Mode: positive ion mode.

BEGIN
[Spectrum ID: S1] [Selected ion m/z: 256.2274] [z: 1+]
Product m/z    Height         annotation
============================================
81.0702        68             C6H9+ (loss of C9H21NO2)
83.0858        51             C6H11+ (loss of C9H19NO2)
93.0701        16             C7H9+ (loss of C8H21NO2)
95.0857        100            C7H11+ (loss of C8H19NO2)
97.1013        64             C7H13+ (loss of C8H17NO2)
107.0857       16             C8H11+ (loss of C7H19NO2)
109.1013       52             C8H13+ (loss of C7H17NO2)
111.1170       27             C8H15+ (loss of C7H15NO2)
121.1013       41             C9H13+ (loss of C6H17NO2)
123.1170       29             C9H15+ (loss of C6H15NO2)
133.1014       23             C10H13+ (loss of C5H17NO2)
135.1169       15             C10H15+ (loss of C5H15NO2)
137.1327       18             C10H17+ (loss of C5H13NO2)
139.1119       19             C9H15O+ (loss of C6H15NO)
147.1170       25
203.1798       55             C15H23+ (loss of 2 H2O + NH3)
221.1904       32             C15H25O+ (loss of H2O + NH3)
256.2276       25             C15H30NO2+ (precursor)
END
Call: The ion is C15H30NO2+. (p = 0.99). Eluted at 10.2 min.

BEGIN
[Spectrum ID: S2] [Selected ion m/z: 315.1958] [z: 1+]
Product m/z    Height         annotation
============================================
81.0701        5
95.0856        6
107.0856       5
109.1015       5
121.1014       4
147.0804       5              C10H11O+ (loss of C10H16O2)
173.1331       5              C13H17+ (loss of C7H10O3)
187.1120       100            C13H15O+ (loss of C7H12O2)
199.1121       10             C14H15O+ (loss of C6H12O2)
209.1331       5              C16H17+ (loss of C4H10O3)
213.1279       8              C15H17O+ (loss of C5H10O2)
227.1436       7              C16H19O+ (loss of C4H8O2)
229.1957       20
241.1221       6
255.1384       5
269.1940       11
297.1850       20
315.1956       75             C20H27O3+ (precursor)
END
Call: Level 3: C20H26O3 | [M+H]+ | 1,4a-dimethyl-9-oxo-7-propan-2-yl-3,4,10,10a-tetrahydro-2H-phenanthrene-1-carboxylic acid or isomer | CC(C)c1ccc2c(c1)C(=O)CC1C(C)(C(=O)O)CCCC21C. Belongs to Lipids and lipid-like molecules / Prenol lipids. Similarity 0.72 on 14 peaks. Eluted at 10.2 min.

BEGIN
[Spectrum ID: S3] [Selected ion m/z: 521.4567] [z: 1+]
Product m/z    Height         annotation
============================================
79.0545        10             C6H7+
81.0702        43             C6H9+
83.0858        21             C6H11+
85.1014        15             C6H13+
93.0701        13             C7H9+
95.0857        47             C7H11+
97.1014        19             C7H13+
107.0858       10             C8H11+
109.1014       27             C8H13+
111.1170       9              C8H15+
121.1013       24             C9H13+
123.1171       16             C9H15+
135.1171       15             C10H15+
137.1327       8              C10H17+
149.1328       5              C11H17+
211.2057       11             C14H27O+
237.2211       10             C16H29O+
521.4571       100            C33H61O4+ (precursor)
END
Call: The ion is C33H61O4+. Class: Glycerolipids. (p = 1.00). Eluted at 10.2 min.

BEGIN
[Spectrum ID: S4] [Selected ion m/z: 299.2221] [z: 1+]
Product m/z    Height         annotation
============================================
81.0702        11             C6H9+
85.0651        9              C5H9O+
93.0700        7              C7H9+
95.0858        13             C7H11+
99.0806        7              C6H11O+
107.0858       7              C8H11+ (loss of C9H20O4)
109.0650       5              C7H9O+ (loss of C10H22O3)
109.1014       7              C8H13+ (loss of C9H18O4)
119.0856       6              C9H11+ (loss of C8H20O4)
121.1014       8              C9H13+ (loss of C8H18O4)
123.0806       11             C8H11O+ (loss of C9H20O3)
133.1013       7              C10H13+ (loss of C7H18O4)
137.0963       16             C9H13O+ (loss of C8H18O3)
147.1172       5              C11H15+ (loss of C6H16O4)
151.1122       9              C10H15O+ (loss of C7H16O3)
249.1855       66             C16H25O2+ (loss of CH6O2)
267.1960       100            C16H27O3+ (loss of CH4O)
281.2139       7
END
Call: Likely formula C17H30O4 ([M+H]+, ion C17H31O4+). (p = 0.98). Eluted at 10.2 min.

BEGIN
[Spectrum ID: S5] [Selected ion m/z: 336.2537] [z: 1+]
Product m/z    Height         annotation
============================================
95.0858        5              C7H11+
100.1124       16             C6H14N+
109.1014       7              C8H13+
125.0237       6              C6H5O3+
153.0912       7              C9H13O2+ (loss of C11H21NO)
180.1022       14             C10H14NO2+ (loss of C10H20O)
181.0865       24             C10H13O3+ (loss of C10H21N)
198.1131       10             C10H16NO3+ (loss of C10H18)
224.1285       5              C12H18NO3+ (loss of C8H16)
237.1493       4              C14H21O3+ (loss of C6H13N)
259.1702       7              C17H23O2+ (loss of C3H11NO)
280.1913       100            C16H26NO3+ (loss of C4H8)
287.1647       6
292.2041       6
301.2169       13             C20H29O2+ (loss of H2O + NH3)
318.1839       6
318.2155       5
336.2545       62             C20H34NO3+ (precursor)
END
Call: The ion is C20H34NO3+. (p = 1.00). Eluted at 10.2 min.

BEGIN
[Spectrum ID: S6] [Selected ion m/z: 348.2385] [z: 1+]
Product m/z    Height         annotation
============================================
81.0701        13             C6H9+
83.0494        13             C5H7O+
95.0858        19             C7H11+
97.0650        14             C6H9O+
101.0600       24             C5H9O2+
107.0494       13             C7H7O+
111.0443       100            C6H7O2+
115.0756       48             C6H11O2+
121.1012       14             C9H13+
129.0548       62             C6H9O3+
139.1120       60             C9H15O+
143.0705       54             C7H11O3+
147.0656       20             C6H11O4+
161.0812       81             C7H13O4+ (loss of C10H21NO2)
171.1382       38             C10H19O2+ (loss of C7H15NO4)
267.1588       12             C15H23O4+ (loss of C2H11NO2)
299.1874       11
317.1973       25             C16H29O6+ (loss of CH5N)
END
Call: Likely formula C17H30O6 ([M+NH4]+, ion C17H34NO6+). Class: Fatty Acyls. (p = 0.99). Eluted at 10.2 min.

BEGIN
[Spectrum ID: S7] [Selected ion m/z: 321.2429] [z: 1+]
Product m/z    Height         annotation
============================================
81.0701        13             C6H9+
93.0700        17             C7H9+
95.0856        22             C7H11+
107.0857       47             C8H11+
109.1014       50             C8H13+
119.0857       11             C9H11+
121.1013       26             C9H13+
123.1170       47             C9H15+ (loss of C11H18O3)
135.1169       14             C10H15+ (loss of C10H18O3)
147.1169       19             C11H15+ (loss of C9H18O3)
149.1327       100            C11H17+ (loss of C9H16O3)
159.1171       14             C12H15+ (loss of C8H18O3)
201.1645       10             C15H21+ (loss of C5H12O3)
257.2269       23             C19H29+ (loss of CH2O2 + H2O)
275.2378       15             C19H31O+ (loss of CH2O2)
285.2215       37             C20H29O+ (loss of 2 H2O)
303.2321       81             C20H31O2+ (loss of H2O)
321.2429       15             C20H33O3+ (precursor)
END
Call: The ion is C20H33O3+. Class: Prenol lipids. (p = 1.00). Eluted at 10.3 min.

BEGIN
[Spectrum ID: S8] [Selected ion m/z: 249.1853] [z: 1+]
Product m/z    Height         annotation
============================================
79.0545        2
93.0700        2
118.0779       15             C9H10+•
119.0857       3
121.1017       2
133.0649       6              C9H9O+ (loss of C7H16O)
133.1013       5              C10H13+ (loss of C6H12O2)
150.0678       9
160.1251       5
161.0964       100            C11H13O+ (loss of C5H12O)
173.1332       3
175.1126       2
175.1484       2
176.1199       11             C12H16O+•
189.1267       2
217.1592       2
231.1753       2
249.1851       17             C16H25O2+ (precursor)
END
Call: Best ion formula, uncertain: C16H25O2+. (p = 0.86). Eluted at 10.3 min.

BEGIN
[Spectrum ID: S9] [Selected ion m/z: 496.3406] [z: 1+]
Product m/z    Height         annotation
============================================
81.0700        1
86.0966        16             C5H12N+
95.0857        2
104.1072       81             C5H14NO+
109.1014       1
125.0000       7              C2H6O4P+
184.0737       100            C5H15NO4P+
313.2753       3
478.3307       9              C24H49NO6P+ (loss of H2O)
496.3413       22             C24H51NO7P+ (precursor)
END
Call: Lipid: LPC 16:0 (C24H50NO7P, [M+H]+). Branching and the place of the chain on the backbone are not determined. Eluted at 10.3 min.

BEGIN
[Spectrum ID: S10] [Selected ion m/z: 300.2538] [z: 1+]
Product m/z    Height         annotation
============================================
81.0702        10             C6H9+
83.0858        7              C6H11+
95.0857        13             C7H11+
97.1014        5              C7H13+
107.0858       4              C8H11+ (loss of C9H23NO3)
109.1014       11             C8H13+ (loss of C9H21NO3)
121.1014       9              C9H13+ (loss of C8H21NO3)
123.1170       7              C9H15+ (loss of C8H19NO3)
135.1171       10             C10H15+ (loss of C7H19NO3)
138.1280       4
149.1326       6              C11H17+ (loss of C6H17NO3)
152.1435       5              C10H18N+ (loss of C7H16O3)
166.1594       7              C11H20N+ (loss of C6H14O3)
205.1954       11             C15H25+ (loss of C2H9NO3)
222.2220       11             C15H28N+ (loss of C2H6O3)
223.2061       7              C15H27O+ (loss of C2H7NO2)
240.2325       4
268.2276       100            C16H30NO2+ (loss of CH4O)
END
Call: Likely formula C17H33NO3 ([M+H]+, ion C17H34NO3+). (p = 0.99). Eluted at 10.3 min.

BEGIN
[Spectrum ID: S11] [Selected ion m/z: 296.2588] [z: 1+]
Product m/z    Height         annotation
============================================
79.0546        15             C6H7+
81.0702        73             C6H9+
83.0858        23             C6H11+
93.0700        28             C7H9+
95.0857        46             C7H11+
107.0857       25             C8H11+ (loss of C10H23NO2)
109.1014       29             C8H13+ (loss of C10H21NO2)
121.1014       52             C9H13+ (loss of C9H21NO2)
123.1170       28             C9H15+ (loss of C9H19NO2)
135.1171       29             C10H15+ (loss of C8H19NO2)
141.1276       100            C9H17O+ (loss of C9H17NO)
153.1277       38             C10H17O+ (loss of C8H17NO)
183.1383       45             C11H19O2+ (loss of C7H15N)
233.2266       16             C17H29+ (loss of CH5NO2)
243.2112       15             C18H27+ (loss of 2 H2O + NH3)
261.2219       29             C18H29O+ (loss of H2O + NH3)
279.2325       86             C18H31O2+ (loss of NH3)
296.2599       30             C18H34NO2+ (precursor)
END
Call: The ion is C18H34NO2+. (p = 1.00). Eluted at 10.3 min.

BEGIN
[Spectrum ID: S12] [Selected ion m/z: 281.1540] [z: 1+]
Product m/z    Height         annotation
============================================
91.0546        2
95.0858        2
107.0857       2
119.0857       2
133.0651       2
133.1016       2
175.0757       100            C11H11O2+ (loss of C8H10)
192.0936       2
207.0809       2
207.1019       4
221.1351       2
235.1125       5              C17H15O+ (loss of C2H6O)
248.1205       4
249.1120       4
249.1853       4
253.1595       3
263.1437       90             C19H19O+ (loss of H2O)
281.1541       53             C19H21O2+ (precursor)
END
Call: Likely formula C19H20O2 ([M+H]+, ion C19H21O2+). (p = 0.83). Eluted at 10.3 min.

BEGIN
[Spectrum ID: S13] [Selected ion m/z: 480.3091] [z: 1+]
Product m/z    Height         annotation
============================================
81.0701        10             C6H9+
83.0857        8              C6H11+
93.0703        5              C7H9+
95.0859        12             C7H11+
97.1013        7              C7H13+
107.0859       4
109.1018       10             C8H13+
121.1017       5              C9H13+
123.1171       4
135.1171       4              C10H15+
155.0102       9              C3H8O5P+
168.0789       8              C5H15NO3P+
171.1182       3
265.2536       5              C18H33O+
308.2975       9
316.2268       4
339.2901       100            C21H39O3+ (loss of C2H8NO4P)
462.2980       4              C23H45NO6P+ (loss of H2O)
END
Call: [M+H]+ of LPE 18:1, C23H46NO7P (rule-based lipid annotation). Eluted at 10.3 min.

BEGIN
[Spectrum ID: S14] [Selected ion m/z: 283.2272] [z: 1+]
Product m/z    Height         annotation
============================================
81.0702        42             C6H9+
83.0859        22             C6H11+
93.0700        25             C7H9+ (loss of C10H22O3)
95.0857        54             C7H11+ (loss of C10H20O3)
97.0650        27             C6H9O+ (loss of C11H22O2)
97.1014        20             C7H13+ (loss of C10H18O3)
107.0858       31             C8H11+ (loss of C9H20O3)
109.1014       33             C8H13+ (loss of C9H18O3)
121.1013       42             C9H13+ (loss of C8H18O3)
123.1172       22             C9H15+ (loss of C8H16O3)
133.1014       22             C10H13+ (loss of C7H18O3)
135.1171       31             C10H15+ (loss of C7H16O3)
147.1170       18             C11H15+ (loss of C6H16O3)
209.1542       35             C13H21O2+ (loss of C4H10O)
242.2847       21
247.2062       21             C17H27O+ (loss of 2 H2O)
265.2170       100            C17H29O2+ (loss of H2O)
283.2301       22             C17H31O3+ (precursor)
END
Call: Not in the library, but it fragments like FA 18:2;O offset by -14.0157 = -CH2. So [M+H]+ of C17H30O3. The formula is firmer than the structure. Eluted at 10.3 min.

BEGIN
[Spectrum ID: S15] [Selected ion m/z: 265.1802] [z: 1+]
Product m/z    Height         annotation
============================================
81.0703        3              C6H9+ (loss of C10H16O3)
95.0856        4              C7H11+ (loss of C9H14O3)
107.0858       4              C8H11+ (loss of C8H14O3)
109.1014       3              C8H13+ (loss of C8H12O3)
119.0860       3              C9H11+ (loss of C7H14O3)
121.1013       9              C9H13+ (loss of C7H12O3)
145.1015       3              C11H13+ (loss of C5H12O3)
149.0235       3
163.1484       4              C12H19+ (loss of C4H6O3)
173.1330       5              C13H17+ (loss of C3H8O3)
191.1071       22             C12H15O2+ (loss of C4H10O)
191.1434       17             C13H19O+ (loss of C3H6O2)
191.1796       4              C14H23+ (loss of C2H2O3)
208.0889       3
209.1173       7              C12H17O3+ (loss of C4H8)
222.1046       8
237.1280       13
265.1806       100            C16H25O3+ (precursor)
END
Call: The ion is C16H25O3+. (p = 1.00). Eluted at 10.4 min.

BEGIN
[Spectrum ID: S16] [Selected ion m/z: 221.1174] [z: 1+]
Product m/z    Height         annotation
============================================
79.0545        2
105.0699       3
119.0858       2
121.0649       1
133.1013       4              C10H13+ (loss of C3H4O3)
137.0599       12             C8H9O2+ (loss of C5H8O)
147.0810       2
147.1171       2
151.0756       2
161.0963       100            C11H13O+ (loss of C2H4O2)
161.1316       2
165.0548       64             C9H9O3+ (loss of C4H8)
165.0910       2
175.1120       23             C12H15O+ (loss of CH2O2)
179.1068       53             C11H15O2+ (loss of C2H2O)
193.1225       3
203.1068       21             C13H15O2+ (loss of H2O)
221.1175       55             C13H17O3+ (precursor)
END
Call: The ion is C13H17O3+. (p = 1.00). Eluted at 10.4 min.

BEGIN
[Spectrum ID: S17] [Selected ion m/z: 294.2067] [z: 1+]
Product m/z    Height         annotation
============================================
137.0603       1
161.0963       37             C11H13O+ (loss of C6H15NO2)
163.0755       1
165.0549       19             C9H9O3+ (loss of C8H19N)
175.1120       9              C12H15O+ (loss of C5H13NO2)
179.1068       9              C11H15O2+ (loss of C6H13NO)
203.1069       40
219.1383       1
221.1176       100            C13H17O3+ (loss of C4H11N)
277.1804       3
294.2090       1              C17H28NO3+ (precursor)
END
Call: The ion is C17H28NO3+. Class: Benzene and substituted derivatives. (p = 1.00). Eluted at 10.4 min.

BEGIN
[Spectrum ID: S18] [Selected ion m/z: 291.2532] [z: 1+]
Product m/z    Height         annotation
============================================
83.0856        4
85.1014        27             C6H13+
89.0599        100
95.0855        5              C7H11+ (loss of C9H24O4)
107.0704       6              C4H11O3+ (loss of C12H24O)
107.0856       3
109.1013       3
121.1011       3
133.0861       19
135.0806       3
151.0967       30             C6H15O4+ (loss of C10H20)
161.0968       3
175.1118       9
215.1438       3
231.1386       3
231.1754       3
233.1541       13
273.1852       7
END
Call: Likely formula C16H34O4 ([M+H]+, ion C16H35O4+). Class: Organooxygen compounds. (p = 0.94). Eluted at 10.4 min.
Candidates for C16H34O4 [M+H]+, with the chance of each: 2-[2-(2-decoxyethoxy)ethoxy]ethanol, CCCCCCCCCCOCCOCCOCCO, p=0.30; 2-[2-[2-(8-methylnonoxy)ethoxy]ethoxy]ethanol, CC(C)CCCCCCCOCCOCCOCCO, p=0.16; 2-[2-[2-(7-methylnonoxy)ethoxy]ethoxy]ethanol, CCC(C)CCCCCCOCCOCCOCCO, p=0.06; 2-[2-[2-(3-methylnonoxy)ethoxy]ethoxy]ethanol, CCCCCCC(C)CCOCCOCCOCCO, p=0.06; something else, p=0.42

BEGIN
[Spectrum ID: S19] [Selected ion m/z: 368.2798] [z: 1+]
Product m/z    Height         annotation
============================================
109.1013       2
147.1170       11             C11H15+
161.1327       1
199.1486       2
245.2268       4
255.2112       16             C19H27+ (loss of C2H11NO4)
273.2217       100            C19H29O+ (loss of C2H9NO3)
333.2429       22             C21H33O3+ (loss of H2O + NH3)
368.2843       2              C21H38NO4+ (precursor)
END
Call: The ion is C21H38NO4+. Class: Prenol lipids. (p = 1.00). Eluted at 10.4 min.

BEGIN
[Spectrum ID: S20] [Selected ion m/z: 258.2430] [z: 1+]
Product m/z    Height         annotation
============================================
81.0703        2
83.0860        1
85.1014        4
86.0600        1
95.0856        2
163.1490       1
180.1750       1
198.1366       1
212.2375       10             C14H30N+ (loss of CH2O2)
217.1591       1
226.1805       9
230.2482       100            C14H32NO+ (loss of CO)
240.1445       1
240.2325       38             C15H30NO+ (loss of H2O)
240.2689       2
241.2162       3
258.2433       84             C15H32NO2+ (precursor)
END
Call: Likely formula C15H31NO2 ([M+H]+, ion C15H32NO2+). (p = 0.92). Eluted at 10.4 min.

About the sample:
Source given for the study: environmental samples
Instrument: Q Exactive
This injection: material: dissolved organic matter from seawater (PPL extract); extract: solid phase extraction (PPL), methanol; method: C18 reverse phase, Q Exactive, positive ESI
Title: Lab ETNP 2017 and 2018
Tags: DOM, marine metabolomes
